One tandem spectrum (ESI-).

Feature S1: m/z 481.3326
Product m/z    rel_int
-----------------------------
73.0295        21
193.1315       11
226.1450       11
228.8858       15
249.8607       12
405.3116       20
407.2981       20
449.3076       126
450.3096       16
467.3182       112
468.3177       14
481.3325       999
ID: Ion formula C31H45O4-; adduct and structure open. (p = 0.96). Energy setting: 27.5.
Peaks: 73.0295: C3H5O2-; 449.3076: C30H41O3- loss of CH4O; 467.3182: C30H43O4- loss of CH2; 481.3325: C31H45O4- precursor

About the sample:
Species named by the depositors: Schisandra chinensis
MS platform: Q Exactive
Project: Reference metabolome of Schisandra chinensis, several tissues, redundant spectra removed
